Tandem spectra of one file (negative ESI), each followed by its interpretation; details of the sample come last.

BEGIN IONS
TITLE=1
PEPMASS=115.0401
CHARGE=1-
59.0136 326 C2H3O2- (loss of C3H4O)
70.0483 193
71.0139 999 C3H3O2- (loss of C2H4O)
71.0503 899 C4H7O- (loss of CO2)
74.0249 279
92.1222 209
115.0401 844 C5H7O3- precursor
END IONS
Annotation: C5H7O3-; most likely C5H8O3 as [M-H]-. No structure assigned. Retention time: 506 s. Collision energy 40.
Possible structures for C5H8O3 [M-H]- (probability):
- 5-oxopentanoate, O=CCCCC(=O)O, p=18%
- other, p=82%

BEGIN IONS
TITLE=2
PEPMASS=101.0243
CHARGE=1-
50.0781 83
57.0343 220 C3H5O- (loss of CO2)
59.0137 999 C2H3O2- (loss of C2H2O)
73.0295 184 C3H5O2- (loss of CO)
END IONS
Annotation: C4H5O3-; most likely C4H6O3 as [M-H]-. No structure assigned. Retention time: 508 s. Collision energy 40.
Possible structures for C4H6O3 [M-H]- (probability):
- Acetic anhydride, CC(=O)OC(C)=O, p=20%
- 3,4-dihydroxybut-3-en-2-one, CC(=O)C(O)=CO, p=17%
- Methyl pyruvate, COC(=O)C(C)=O, p=4%
- other, p=59%

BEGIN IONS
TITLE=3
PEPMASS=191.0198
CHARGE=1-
57.0343 153 C3H5O- (loss of C3H2O6)
59.0137 999 C2H3O2- (loss of C4H4O5)
66.0858 65
71.0139 222 C3H3O2- (loss of C3H4O5)
83.0141 124 C4H3O2- (loss of C2H4O5)
87.0090 456 C3H3O3- (loss of C3H4O4)
98.8656 68
99.0087 166 C4H3O3- (loss of C2H4O4)
112.9882 366 C4HO4- (loss of C2H6O3)
129.0197 73 C5H5O4- (loss of CH2O3)
146.1871 62
155.0200 85
END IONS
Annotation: The ion is C6H7O7-. Retention time: 510 s. Collision energy 40.

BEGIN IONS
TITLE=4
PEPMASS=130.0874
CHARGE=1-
51.0644 6
86.0613 9 C4H8NO- (loss of C2H4O)
88.0406 49 C3H6NO2- (loss of C3H6)
111.9780 8
130.0873 999 C6H12NO2- precursor
END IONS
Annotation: The ion is C6H12NO2-. Retention time: 512 s. Collision energy 40.

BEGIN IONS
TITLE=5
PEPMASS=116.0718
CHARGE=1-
59.0137 17 C2H3O2- (loss of C3H7N)
72.0455 24 C3H6NO- (loss of C2H4O)
73.0296 37 C3H5O2- (loss of C2H5N)
74.0247 73 C2H4NO2- (loss of C3H6)
89.0147 21
98.0245 25
116.0717 999 C5H10NO2- precursor
END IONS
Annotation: The ion is C5H10NO2-. Class: Carboxylic acids and derivatives. Retention time: 512 s. Collision energy 40.

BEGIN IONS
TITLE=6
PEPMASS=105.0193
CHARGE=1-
59.0136 842 C2H3O2- (loss of CH2O2)
72.9932 317 C2HO3- (loss of CH4O)
75.0087 239 C2H3O3- (loss of CH2O)
85.0593 88
105.0192 999 C3H5O4- precursor
END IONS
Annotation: The ion is C3H5O4-. Retention time: 516 s. Collision energy 40.

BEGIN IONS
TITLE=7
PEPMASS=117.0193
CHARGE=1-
59.0137 176 C2H3O2- (loss of C2H2O2)
71.0503 40
73.0296 999 C3H5O2- (loss of CO2)
75.0089 65 C2H3O3- (loss of C2H2O)
85.0893 23
99.0085 75 C4H3O3- (loss of H2O)
117.0193 289 C4H5O4- precursor
END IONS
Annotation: The ion is C4H5O4-. Retention time: 516 s. Collision energy 40.

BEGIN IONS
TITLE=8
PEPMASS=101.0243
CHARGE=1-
51.0555 119
57.0344 429 C3H5O- (loss of CO2)
59.0137 422 C2H3O2- (loss of C2H2O)
60.0170 314
71.9876 131
73.0297 479 C3H5O2- (loss of CO)
101.0242 999 C4H5O3- precursor
END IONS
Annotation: C4H5O3-; most likely C4H6O3 as [M-H]-. No structure assigned. Retention time: 516 s. Collision energy 40.
Possible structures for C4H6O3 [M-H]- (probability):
- 2-Oxobutyric acid, CCC(=O)C(=O)O, p=6%
- 3-hydroxybut-2-enoic acid, CC(O)=CC(=O)O, p=6%
- Methylmalonic acid semialdehyde, CC(C=O)C(=O)O, p=4%
- other, p=84%

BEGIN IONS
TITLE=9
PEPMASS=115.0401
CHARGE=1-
59.0137 304 C2H3O2- (loss of C3H4O)
71.0140 999 C3H3O2- (loss of C2H4O)
71.0504 731 C4H7O- (loss of CO2)
88.9641 151
97.0300 151 C5H5O2- (loss of H2O)
115.0402 864 C5H7O3- precursor
END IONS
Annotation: C5H7O3-; most likely C5H8O3 as [M-H]-. No structure assigned. Retention time: 518 s. Collision energy 40.
Possible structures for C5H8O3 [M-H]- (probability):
- 5-oxopentanoate, O=CCCCC(=O)O, p=17%
- other, p=83%

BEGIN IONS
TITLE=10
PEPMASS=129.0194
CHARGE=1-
57.0344 616 C3H5O- (loss of C2O3)
67.0191 341 C4H3O- (loss of CH2O3)
85.0299 999 C4H5O2- (loss of CO2)
101.0247 300 C4H5O3- (loss of CO)
111.0449 295
116.8386 275
END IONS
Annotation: C5H5O4-; most likely C5H6O4 as [M-H]-. No structure assigned. Retention time: 518 s. Collision energy 40.
Possible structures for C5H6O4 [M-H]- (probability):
- O=C(O)C(O)=CC=CO (in silico), p=6%
- Acetylpyruvic acid, CC(=O)CC(=O)C(=O)O, p=5%
- 3-hydroxy-2,3-dihydrofuran-5-carboxylic acid, O=C(O)C1=CC(O)CO1, p=5%
- other, p=84%

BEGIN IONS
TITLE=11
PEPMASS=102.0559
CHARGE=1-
58.0297 110 C2H4NO- (loss of C2H4O)
59.0136 208 C2H3O2- (loss of C2H5N)
73.0294 108 C3H5O2- (loss of CH3N)
102.0558 999 C4H8NO2- precursor
END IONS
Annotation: C4H8NO2-; most likely C4H9NO2 as [M-H]-. No structure assigned. Retention time: 519 s. Collision energy 40.
Possible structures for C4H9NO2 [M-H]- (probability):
- 3-aminoisobutanoic acid, CC(CN)C(=O)O, p=34%
- other, p=66%

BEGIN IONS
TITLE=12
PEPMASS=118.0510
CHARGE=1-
59.0137 999 C2H3O2- (loss of C2H5NO)
72.0091 62 C2H2NO2- (loss of C2H6O)
74.0248 53 C2H4NO2- (loss of C2H4O)
118.0510 40 C4H8NO3- precursor
END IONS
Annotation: C4H8NO3-; most likely C4H9NO3 as [M-H]-. No structure assigned. Class: Carboxylic acids and derivatives. Retention time: 521 s. Collision energy 40.
Possible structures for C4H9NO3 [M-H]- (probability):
- threonine, CC(O)C(N)C(=O)O, p=44%
- N-hydroxy-N-(2-hydroxyethyl)acetamide, CC(=O)N(O)CCO, p=9%
- .gamma.-Amino-.beta.-hydroxybutyric acid, NCC(O)CC(=O)O, p=8%
- N-ethoxy-N-hydroxyacetamide, CCON(O)C(C)=O, p=8%
- N-hydroxy-N-(1-hydroxyethyl)acetamide, CC(=O)N(O)C(C)O, p=5%
- other, p=26%

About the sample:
Species: Homo sapiens
Acquired on: Thermo Q Exactive Plus Orbitrap
Study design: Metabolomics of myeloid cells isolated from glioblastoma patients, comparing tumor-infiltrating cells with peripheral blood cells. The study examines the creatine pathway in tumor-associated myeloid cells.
Sample: material: peripheral blood myeloid cells; clinical group: glioblastoma; chromatography: HILIC; Water''s Xbridge amide (100 x 3mm, 3.5 um); treatment: PBMC
Data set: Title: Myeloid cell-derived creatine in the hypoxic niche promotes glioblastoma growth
